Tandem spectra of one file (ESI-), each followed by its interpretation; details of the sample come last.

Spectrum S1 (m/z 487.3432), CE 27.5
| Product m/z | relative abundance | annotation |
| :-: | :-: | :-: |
| 487.3441 | 95 | C30H47O5- (precursor) |
| 469.3329 | 17 | C30H45O4- loss of H2O |
| 443.3535 | 14 | C29H47O3- loss of CO2 |
| 442.3434 | 5 |  |
| 441.3367 | 14 | C29H45O3- loss of CH2O2 |
| 439.3216 | 6 | C29H43O3- loss of CH4O2 |
| 426.3434 | 9 |  |
| 425.3427 | 81 | C29H45O2- loss of CH2O3 |
| 424.3310 | 10 |  |
| 423.3279 | 100 | C29H43O2- loss of CH2O2 + H2O |
| 421.3118 | 4 |  |
| 409.3100 | 15 |  |
| 408.3354 | 9 |  |
| 407.3333 | 67 | C29H43O- loss of CH4O4 |
| 405.3181 | 27 | C29H41O- loss of CH6O4 |
| 393.2810 | 8 | C27H37O2- loss of C3H10O3 |
| 391.3032 | 21 |  |
| 389.2850 | 12 |  |
| 373.2546 | 6 |  |
| 266.2895 | 4 |  |
| 207.1210 | 4 |  |
| 200.2492 | 4 |  |
| 194.9849 | 4 |  |
| 120.0016 | 4 |  |
| 111.0818 | 7 |  |
| 97.0660 | 10 |  |
| 60.9931 | 25 |  |
| 57.0345 | 5 |  |
-> C30H48O5, [M-H]-: arjunic acid or an isomer (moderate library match). CC1(C)CCC2(C(=O)O)CCC3(C)C(=CCC4C5(C)CC(O)C(O)C(C)(C)C5CCC43C)C2C1O. Class: Lipids and lipid-like molecules / Prenol lipids.

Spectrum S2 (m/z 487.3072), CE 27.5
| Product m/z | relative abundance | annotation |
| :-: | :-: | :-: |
| 487.3079 | 100 | C29H43O6- (precursor) |
| 443.3175 | 10 | C28H43O4- loss of CO2 |
| 441.3018 | 4 | C28H41O4- loss of CH2O2 |
| 427.2869 | 2 | C27H39O4- loss of C2H4O2 |
| 425.3091 | 2 |  |
| 387.2542 | 2 | C24H35O4- loss of C5H8O2 |
| 327.1620 | 2 |  |
| 209.1182 | 1 | C12H17O3- |
| 183.1391 | 23 | C11H19O2- |
| 165.1286 | 6 | C11H17O- |
| 161.0458 | 2 | C6H9O5- |
| 133.0144 | 3 | C4H5O5- |
| 131.0911 | 2 |  |
| 130.0875 | 9 |  |
| 123.0817 | 2 | C8H11O- |
| 113.0248 | 3 | C5H5O3- |
| 101.0247 | 4 | C4H5O3- |
| 97.0661 | 2 | C6H9O- |
| 89.0246 | 2 | C3H5O3- |
| 85.0296 | 3 | C4H5O2- |
| 83.0501 | 1 | C5H7O- |
| 83.0140 | 2 | C4H3O2- |
| 73.0296 | 11 | C3H5O2- |
| 71.0502 | 1 | C4H7O- |
| 71.0140 | 9 | C3H3O2- |
| 61.9884 | 2 |  |
| 59.0139 | 14 | C2H3O2- |
| 57.0345 | 1 | C3H5O- |
-> The ion is C29H43O6-. (p = 0.91).

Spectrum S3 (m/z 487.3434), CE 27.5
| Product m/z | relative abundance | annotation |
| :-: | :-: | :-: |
| 487.3436 | 100 | C30H47O5- (precursor) |
| 470.3355 | 2 |  |
| 469.3330 | 11 | C30H45O4- loss of H2O |
| 467.3171 | 2 |  |
| 443.3552 | 1 | C29H47O3- loss of CO2 |
| 427.3201 | 1 |  |
| 423.3281 | 1 | C29H43O2- loss of CH2O2 + H2O |
| 421.3148 | 1 |  |
| 393.3157 | 1 | C28H41O- loss of C2H6O4 |
| 224.8120 | 1 |  |
| 122.9627 | 1 |  |
| 120.1414 | 1 |  |
| 71.0503 | 2 | C4H7O- |
| 58.0060 | 1 |  |
-> The ion is C30H47O5-. (p = 1.00).

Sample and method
Study organism: Stachyurus yunnanensis
Instrument: Q Exactive
Title: Reference metabolome of Stachyurus yunnanensis, several tissues, redundant spectra removed
